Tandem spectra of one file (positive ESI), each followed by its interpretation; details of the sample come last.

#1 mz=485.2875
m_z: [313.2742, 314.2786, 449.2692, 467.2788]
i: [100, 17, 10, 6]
annotation: ["C19H37O3+ loss of C3H9O6P", null, null, null]
Call: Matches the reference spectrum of LPG 16:0: C22H45O9P, ion [M+H]+. The spectrum gives chain length, not branching or attachment site. RT 452 s.

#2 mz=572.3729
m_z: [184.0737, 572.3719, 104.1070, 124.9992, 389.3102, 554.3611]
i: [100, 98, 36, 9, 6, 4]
annotation: ["C5H15NO4P+", "C30H55NO7P+ precursor", "C5H14NO+", "C2H6O4P+", null, "C30H53NO6P+ loss of H2O"]
Call: [M+H]+ of LPC 22:4, C30H54NO7P. RT 456 s.

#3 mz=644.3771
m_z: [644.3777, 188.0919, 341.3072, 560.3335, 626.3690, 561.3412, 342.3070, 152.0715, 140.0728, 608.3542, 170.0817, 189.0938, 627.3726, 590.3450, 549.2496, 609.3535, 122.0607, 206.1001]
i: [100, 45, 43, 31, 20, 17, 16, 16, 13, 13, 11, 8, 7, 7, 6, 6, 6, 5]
annotation: ["C29H59NO12P+ precursor", "C8H14NO4+", "C24H39N+•", "C28H51NO8P+ loss of CH8O4", null, "C25H54O11P+ loss of C4H5NO", null, "C8H10NO2+", null, "C29H55NO10P+ loss of 2 H2O", "C8H12NO3+", null, null, "C29H53NO9P+ loss of 3 H2O", null, null, "C7H8NO+", null]
Call: Ion C29H59NO12P+, likely [M+H]+ of C29H58NO12P; structure open. Class: Glycerophospholipids. RT 466 s.
Candidates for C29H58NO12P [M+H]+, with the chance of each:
CCCCCCCCCCCCCCCCCC(=O)OCC(O)COP(=O)(O)OCCNCC1(O)OCC(O)C(O)C1O (0.32)
CCCCCCCCCCCCCCCCCC(=O)OC(CO)COP(=O)(O)OCCNCC1(O)OCC(O)C(O)C1O (0.17)
not listed (0.51)

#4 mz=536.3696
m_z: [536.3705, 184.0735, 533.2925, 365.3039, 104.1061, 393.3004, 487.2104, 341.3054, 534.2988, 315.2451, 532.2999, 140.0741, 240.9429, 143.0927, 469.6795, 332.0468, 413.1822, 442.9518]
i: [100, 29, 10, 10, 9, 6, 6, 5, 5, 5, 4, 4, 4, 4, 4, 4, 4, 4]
annotation: ["C27H55NO7P+ precursor", "C5H15NO4P+", null, "C23H41O3+ loss of C4H14NO4P", "C5H14NO+", "C24H41O4+ loss of C3H14NO3P", null, "C21H41O3+ loss of C6H14NO4P", null, null, null, null, null, null, null, null, null, null]
Call: LPC 19:1, C27H54NO7P, [M+H]+; lysophosphatidylcholine by its class-specific fragments. The chain is known only by its carbons and double bonds. RT 476 s.

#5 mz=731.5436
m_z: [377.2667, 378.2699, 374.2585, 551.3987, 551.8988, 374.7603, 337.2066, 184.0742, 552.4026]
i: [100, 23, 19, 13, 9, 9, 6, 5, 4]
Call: [2M+Na]+ of MG 18:2, C21H38O4. Another ion of the same compound would help confirm this. RT 532 s.

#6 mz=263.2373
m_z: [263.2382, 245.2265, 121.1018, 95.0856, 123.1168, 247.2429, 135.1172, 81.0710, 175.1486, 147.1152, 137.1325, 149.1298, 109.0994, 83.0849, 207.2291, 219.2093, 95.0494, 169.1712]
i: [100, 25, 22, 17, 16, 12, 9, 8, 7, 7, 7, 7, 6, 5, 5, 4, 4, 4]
annotation: ["C18H31O+ precursor", "C18H29+ loss of H2O", "C9H13+ loss of C9H18O", "C7H11+ loss of C11H20O", "C9H15+ loss of C9H16O", null, "C10H15+ loss of C8H16O", null, "C13H19+ loss of C5H12O", null, "C10H17+ loss of C8H14O", null, null, "C6H11+ loss of C12H20O", null, null, "C6H7O+ loss of C12H24", null]
Call: Composition C18H31O+; not identified further. Possibly formed in the source. RT 571 s.

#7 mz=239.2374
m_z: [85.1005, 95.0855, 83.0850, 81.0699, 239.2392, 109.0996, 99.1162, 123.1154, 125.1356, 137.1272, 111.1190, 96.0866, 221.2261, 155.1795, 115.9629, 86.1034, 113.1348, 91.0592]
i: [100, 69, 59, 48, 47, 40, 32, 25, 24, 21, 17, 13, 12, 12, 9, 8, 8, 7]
annotation: ["C6H13+ loss of C10H18O", "C7H11+ loss of C9H20O", "C6H11+ loss of C10H20O", "C6H9+ loss of C10H22O", "C16H31O+ precursor", null, "C7H15+ loss of C9H16O", null, null, null, null, null, "C16H29+ loss of H2O", "C11H23+ loss of C5H8O", null, null, null, null]
Call: Composition C16H31O+; not identified further. Class: Fatty Acyls. Possibly formed in the source. RT 602 s.

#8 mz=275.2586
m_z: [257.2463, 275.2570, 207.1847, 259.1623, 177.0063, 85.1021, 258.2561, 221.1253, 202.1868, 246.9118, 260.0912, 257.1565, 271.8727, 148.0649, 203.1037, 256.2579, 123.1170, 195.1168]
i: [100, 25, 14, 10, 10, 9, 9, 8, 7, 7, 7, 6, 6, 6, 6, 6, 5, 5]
annotation: ["C16H33O2+ loss of H2O", "C16H35O3+ precursor", null, null, null, "C6H13+ loss of C10H22O3", null, null, null, null, null, null, null, null, null, null, "C9H15+ loss of C7H20O3", null]
Call: Composition C16H35O3+; not identified further. Possibly formed in the source. RT 602 s.

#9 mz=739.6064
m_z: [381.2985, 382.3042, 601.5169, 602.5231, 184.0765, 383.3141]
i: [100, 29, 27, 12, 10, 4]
annotation: [null, null, "C39H69O4+ loss of C3H15NaO4", null, null, null]
Call: Composition C42H84NaO8+; not identified further. RT 622 s.

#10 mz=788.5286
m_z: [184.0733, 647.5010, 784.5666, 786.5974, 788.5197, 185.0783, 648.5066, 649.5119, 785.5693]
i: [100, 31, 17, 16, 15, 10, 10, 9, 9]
annotation: ["C5H15NO4P+", null, null, null, "C45H75NO8P+ precursor", null, null, null, null]
Call: Composition C45H75NO8P+; not identified further. RT 722 s.

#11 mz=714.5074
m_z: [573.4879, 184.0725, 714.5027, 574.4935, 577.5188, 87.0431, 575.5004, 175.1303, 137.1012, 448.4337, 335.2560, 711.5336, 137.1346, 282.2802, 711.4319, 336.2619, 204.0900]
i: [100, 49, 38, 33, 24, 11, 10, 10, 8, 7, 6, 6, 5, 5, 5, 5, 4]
annotation: ["C37H65O4+ loss of C2H8NO4P", "C5H15NO4P+", "C39H73NO8P+ precursor", null, "C37H69O4+ loss of C2H4NO4P", "C4H7O2+", "C37H67O4+ loss of C2H6NO4P", null, null, null, null, null, null, "C18H36NO+", null, null, null]
Call: Composition C39H73NO8P+; not identified further. Class: Glycerophospholipids. RT 752 s.

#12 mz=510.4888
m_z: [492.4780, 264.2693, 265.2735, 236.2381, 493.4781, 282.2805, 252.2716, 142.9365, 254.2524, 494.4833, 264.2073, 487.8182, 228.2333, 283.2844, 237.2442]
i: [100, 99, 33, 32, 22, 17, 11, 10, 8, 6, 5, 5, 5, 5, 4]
annotation: ["C32H62NO2+ loss of H2O", "C18H34N+", null, "C16H30N+", null, null, null, null, null, null, null, null, null, null, null]
Call: Cer 32:1;O2, C32H63NO3, [M+H]+; ceramide by its class-specific fragments. Only the total of carbons and double bonds is known. RT 770 s.

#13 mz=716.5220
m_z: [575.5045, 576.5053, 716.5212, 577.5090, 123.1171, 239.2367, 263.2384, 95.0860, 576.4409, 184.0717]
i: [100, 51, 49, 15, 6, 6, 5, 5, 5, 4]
annotation: ["C37H67O4+ loss of C2H8NO4P", null, "C39H75NO8P+ precursor", null, "C9H15+", "C16H31O+", null, "C7H11+", "C31H63NO6P+ loss of C8H12O2", null]
Call: Fragments are those of a phosphatidylethanolamine. Mass fits PE 34:2, C39H74NO8P, as [M+H]+. Only the total of carbons and double bonds is known. RT 875 s.

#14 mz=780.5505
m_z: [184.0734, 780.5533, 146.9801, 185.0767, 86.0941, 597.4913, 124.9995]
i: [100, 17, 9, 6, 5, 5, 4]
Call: Composition C42H80NNaO8P+; not identified further. Class: Glycerophospholipids. Another ion of the same compound would help confirm this. RT 880 s.

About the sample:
Source: Mus musculus
Instrument: maXis
Treatment: saline control
Material: small intestine
Project: CalTech murine model autism study
